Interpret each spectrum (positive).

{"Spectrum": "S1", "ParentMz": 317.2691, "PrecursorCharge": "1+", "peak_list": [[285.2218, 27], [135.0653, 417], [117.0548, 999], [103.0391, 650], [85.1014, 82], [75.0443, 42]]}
Likely formula C18H36O4 ([M+H]+, ion C18H37O4+). Eluted at 11.4 min.

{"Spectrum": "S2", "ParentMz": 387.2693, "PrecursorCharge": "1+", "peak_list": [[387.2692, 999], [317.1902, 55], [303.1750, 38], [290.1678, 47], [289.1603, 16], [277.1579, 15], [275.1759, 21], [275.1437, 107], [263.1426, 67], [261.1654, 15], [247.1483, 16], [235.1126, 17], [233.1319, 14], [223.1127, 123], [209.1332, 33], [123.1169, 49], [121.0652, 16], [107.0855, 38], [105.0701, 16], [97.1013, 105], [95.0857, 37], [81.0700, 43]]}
Assigned ions: 275.1437 C20H19O+, 223.1127 C16H15O+, 97.1013 C7H13+. The ion is best explained as C28H35O+. Eluted at 11.9 min.

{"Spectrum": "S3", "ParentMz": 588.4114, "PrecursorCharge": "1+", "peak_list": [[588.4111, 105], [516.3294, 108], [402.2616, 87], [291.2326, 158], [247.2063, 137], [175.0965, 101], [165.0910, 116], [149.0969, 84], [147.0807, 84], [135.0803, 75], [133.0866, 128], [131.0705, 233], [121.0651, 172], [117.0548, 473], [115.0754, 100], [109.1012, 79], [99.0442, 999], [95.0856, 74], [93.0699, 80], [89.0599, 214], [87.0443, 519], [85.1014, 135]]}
Peaks explained: 291.2326 C19H31O2+, 131.0705 C6H11O3+, 121.0651 C8H9O+, 117.0548 C5H9O3+, 99.0442 C5H7O2+, 87.0443 C4H7O2+. Likely formula C31H54O9 ([M+NH4]+, ion C31H58NO9+). Eluted at 11.0 min.

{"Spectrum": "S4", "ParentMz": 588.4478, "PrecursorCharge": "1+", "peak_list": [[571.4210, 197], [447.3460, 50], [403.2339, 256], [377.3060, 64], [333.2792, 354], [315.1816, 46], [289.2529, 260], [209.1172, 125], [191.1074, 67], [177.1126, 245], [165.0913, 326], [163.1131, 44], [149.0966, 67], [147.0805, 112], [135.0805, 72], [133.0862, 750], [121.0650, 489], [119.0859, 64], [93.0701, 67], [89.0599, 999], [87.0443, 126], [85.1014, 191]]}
Best ion formula, uncertain: C32H62NO8+. Eluted at 11.1 min.
Candidates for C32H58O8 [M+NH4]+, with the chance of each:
CCCCCCCCCCCCc1ccc(OCCOCCOCCOCCOCCOCCOCCO)cc1 40%
none of these 60%

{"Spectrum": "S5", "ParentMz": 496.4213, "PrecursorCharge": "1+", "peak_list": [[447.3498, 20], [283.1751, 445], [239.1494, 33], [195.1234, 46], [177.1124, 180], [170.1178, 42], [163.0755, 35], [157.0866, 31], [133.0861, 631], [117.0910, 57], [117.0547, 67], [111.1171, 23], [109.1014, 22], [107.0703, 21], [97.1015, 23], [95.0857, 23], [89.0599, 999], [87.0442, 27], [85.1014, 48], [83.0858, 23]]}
Likely formula C26H54O7 ([M+NH4]+, ion C26H58NO7+). Class: Organooxygen compounds. Eluted at 11.2 min.
Candidates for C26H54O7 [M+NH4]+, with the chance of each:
3,6,9,12,15,18-Hexaoxadotriacontan-1-ol, CCCCCCCCCCCCCCOCCOCCOCCOCCOCCOCCO 30%
CCCCCCCCCCCCC(C)OCCOCCOCCOCCOCCOCCO (in silico) 7%
none of these 63%

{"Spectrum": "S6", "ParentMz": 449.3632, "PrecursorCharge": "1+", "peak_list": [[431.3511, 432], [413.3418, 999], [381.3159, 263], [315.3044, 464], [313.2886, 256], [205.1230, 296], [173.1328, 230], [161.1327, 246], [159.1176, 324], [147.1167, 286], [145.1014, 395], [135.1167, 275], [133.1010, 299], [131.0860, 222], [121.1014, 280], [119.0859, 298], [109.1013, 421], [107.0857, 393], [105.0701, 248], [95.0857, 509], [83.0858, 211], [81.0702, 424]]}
Assigned ions: 413.3418 C28H45O2+, 145.1014 C11H13+, 109.1013 C8H13+, 107.0857 C8H11+, 95.0857 C7H11+, 81.0702 C6H9+. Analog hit: 15-ketocholestane | CC(C)CCCC(C)C1CC(=O)C2C3CCC4CC(O)CCC4(C)C3CCC12C | [M+H]+ | delta +46.0055 | +CH2O2. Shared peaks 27, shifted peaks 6. Ion C28H49O4+, neutral C28H48O4. Treat the relationship as a lead only. Eluted at 12.3 min.

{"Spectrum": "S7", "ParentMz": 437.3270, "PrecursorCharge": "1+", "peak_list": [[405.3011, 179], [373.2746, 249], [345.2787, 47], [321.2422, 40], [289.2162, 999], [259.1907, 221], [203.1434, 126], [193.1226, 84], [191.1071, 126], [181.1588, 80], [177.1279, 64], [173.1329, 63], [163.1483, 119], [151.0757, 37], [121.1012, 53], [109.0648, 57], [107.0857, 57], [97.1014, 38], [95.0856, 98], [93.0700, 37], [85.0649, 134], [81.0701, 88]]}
Fragments: 405.3011 C25H41O4+, 373.2746 C24H37O3+, 289.2162 C19H29O2+, 259.1907 C14H27O4+. Likely formula C26H44O5 ([M+H]+, ion C26H45O5+). Eluted at 11.6 min.

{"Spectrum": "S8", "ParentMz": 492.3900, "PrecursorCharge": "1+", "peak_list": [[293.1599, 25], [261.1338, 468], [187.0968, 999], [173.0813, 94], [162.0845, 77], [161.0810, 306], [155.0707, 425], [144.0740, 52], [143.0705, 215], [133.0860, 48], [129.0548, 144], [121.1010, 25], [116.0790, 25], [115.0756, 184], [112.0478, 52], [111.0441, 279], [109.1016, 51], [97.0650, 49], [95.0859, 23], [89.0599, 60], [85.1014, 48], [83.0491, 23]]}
Assigned ions: 261.1338 C12H21O6+, 187.0968 C9H15O4+. Likely formula C26H50O7 ([M+NH4]+, ion C26H54NO7+). Eluted at 11.5 min.

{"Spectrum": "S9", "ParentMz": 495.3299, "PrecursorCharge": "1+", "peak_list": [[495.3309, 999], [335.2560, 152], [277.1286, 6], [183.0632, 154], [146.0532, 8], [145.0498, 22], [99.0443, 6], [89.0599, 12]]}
Main product ions: 335.2560 C19H36NaO3+, 183.0632 C7H12NaO4+, 145.0498 C6H9O4+. Likely formula C26H48O7 ([M+Na]+, ion C26H48NaO7+). Eluted at 11.0 min.

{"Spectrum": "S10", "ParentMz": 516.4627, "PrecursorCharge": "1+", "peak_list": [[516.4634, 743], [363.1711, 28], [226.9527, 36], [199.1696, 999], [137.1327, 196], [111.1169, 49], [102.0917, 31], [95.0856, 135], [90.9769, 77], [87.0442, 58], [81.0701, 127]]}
Main product ions: 199.1696 C12H23O2+, 137.1327 C10H17+, 95.0856 C7H11+. Formula only (level 4): C30H58O5, [M+NH4]+. Eluted at 13.1 min.

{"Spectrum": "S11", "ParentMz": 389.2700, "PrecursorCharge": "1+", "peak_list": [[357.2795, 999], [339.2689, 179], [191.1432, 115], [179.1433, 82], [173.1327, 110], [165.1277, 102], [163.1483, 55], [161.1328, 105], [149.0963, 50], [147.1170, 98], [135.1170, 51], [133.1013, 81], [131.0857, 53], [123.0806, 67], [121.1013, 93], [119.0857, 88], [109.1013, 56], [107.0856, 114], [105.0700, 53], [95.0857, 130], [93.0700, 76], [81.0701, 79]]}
Peaks explained: 107.0856 C8H11+, 95.0857 C7H11+. Level 3: related to the [M+H-H2O]+ ion of ChenoDeoxyCholic acid, CC(CCC(=O)O)C1CCC2C3C(O)CC4CC(O)CCC4(C)C3CCC12C, with +O -H2 (+13.9793 Da). 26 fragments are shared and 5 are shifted. That gives C24H37O4+. The formula is firmer than the structure. Eluted at 11.4 min.

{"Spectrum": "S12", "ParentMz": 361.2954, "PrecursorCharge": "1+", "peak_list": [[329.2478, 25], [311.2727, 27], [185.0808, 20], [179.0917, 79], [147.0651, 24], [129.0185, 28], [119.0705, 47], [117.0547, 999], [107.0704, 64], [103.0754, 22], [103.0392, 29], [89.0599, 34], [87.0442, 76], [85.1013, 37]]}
Fragments: 179.0917 C7H15O5+, 119.0705 C5H11O3+, 117.0547 C5H9O3+, 107.0704 C4H11O3+, 87.0442 C4H7O2+. Likely formula C20H40O5 ([M+H]+, ion C20H41O5+). Eluted at 11.4 min.
Candidates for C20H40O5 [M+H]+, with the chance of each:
methyl 2-[2-(2-tridecoxyethoxy)ethoxy]acetate, CCCCCCCCCCCCCOCCOCCOCC(=O)OC 30%
none of these 70%

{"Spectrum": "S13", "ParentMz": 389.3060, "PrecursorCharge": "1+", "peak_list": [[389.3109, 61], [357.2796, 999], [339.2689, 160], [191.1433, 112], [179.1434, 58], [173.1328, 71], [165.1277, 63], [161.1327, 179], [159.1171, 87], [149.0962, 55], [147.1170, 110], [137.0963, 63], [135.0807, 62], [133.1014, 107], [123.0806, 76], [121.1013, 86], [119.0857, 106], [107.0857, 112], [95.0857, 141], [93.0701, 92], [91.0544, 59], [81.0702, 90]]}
Assigned ions: 357.2796 C24H37O2+, 339.2689 C24H35O+, 161.1327 C12H17+, 95.0857 C7H11+. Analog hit: ChenoDeoxyCholic acid | CC(CCC(=O)O)C1CCC2C3C(O)CC4CC(O)CCC4(C)C3CCC12C | [M+H-H2O]+ | delta +14.0157 | +CH2. (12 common, 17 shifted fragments) That gives C25H41O3+. The scaffold is a hypothesis. Eluted at 11.4 min.

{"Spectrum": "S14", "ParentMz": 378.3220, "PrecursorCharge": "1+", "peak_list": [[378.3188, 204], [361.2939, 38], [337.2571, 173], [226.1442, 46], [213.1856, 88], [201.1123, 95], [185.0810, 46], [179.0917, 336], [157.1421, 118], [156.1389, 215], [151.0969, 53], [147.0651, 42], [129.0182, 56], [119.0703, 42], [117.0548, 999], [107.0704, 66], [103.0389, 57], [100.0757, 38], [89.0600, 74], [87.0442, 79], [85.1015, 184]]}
Peaks explained: 179.0917 C7H15O5+, 156.1389 C9H18NO+, 117.0548 C5H9O3+. Ion formula C20H44NO5+; adduct and structure open. Class: Carboxylic acids and derivatives. Eluted at 11.2 min.

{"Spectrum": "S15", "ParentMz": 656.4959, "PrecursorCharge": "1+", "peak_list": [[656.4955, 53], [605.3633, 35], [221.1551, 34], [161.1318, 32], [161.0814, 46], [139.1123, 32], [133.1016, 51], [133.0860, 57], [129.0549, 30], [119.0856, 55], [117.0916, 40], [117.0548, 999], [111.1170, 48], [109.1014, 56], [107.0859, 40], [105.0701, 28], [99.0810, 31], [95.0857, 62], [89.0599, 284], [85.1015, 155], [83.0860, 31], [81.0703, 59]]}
Main product ions: 117.0548 C5H9O3+, 95.0857 C7H11+, 89.0599 C4H9O2+, 85.1015 C6H13+. Likely formula C33H66O11 ([M+NH4]+, ion C33H70NO11+). Class: Carboxylic acids and derivatives. Eluted at 11.5 min.
Candidates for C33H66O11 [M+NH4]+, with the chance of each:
CCCCCCCCCCCCCCOCCOCCOCCOCCOCCOCCOCCOCCOCC(=O)OC (in silico) 15%
none of these 85%

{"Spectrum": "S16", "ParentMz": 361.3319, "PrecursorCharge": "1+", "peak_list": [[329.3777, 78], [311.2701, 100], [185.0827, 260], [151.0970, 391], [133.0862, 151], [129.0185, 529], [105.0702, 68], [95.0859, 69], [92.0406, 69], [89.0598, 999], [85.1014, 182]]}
Fragment formulas: 151.0970 C6H15O4+, 105.0702 C8H9+, 95.0859 C7H11+, 85.1014 C6H13+. Likely formula C21H44O4 ([M+H]+, ion C21H45O4+). Class: Organooxygen compounds. Eluted at 11.6 min.
Candidates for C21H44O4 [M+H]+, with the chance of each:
2-[2-(2-pentadecoxyethoxy)ethoxy]ethanol, CCCCCCCCCCCCCCCOCCOCCOCCO 43%
none of these 57%

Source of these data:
Source given for the study: environmental samples
Instrument: Q Exactive
Sample: material: reef seawater dissolved organic matter (PPL extract); extract: solid-phase extraction (PPL); setting: coral reef, Moorea
Data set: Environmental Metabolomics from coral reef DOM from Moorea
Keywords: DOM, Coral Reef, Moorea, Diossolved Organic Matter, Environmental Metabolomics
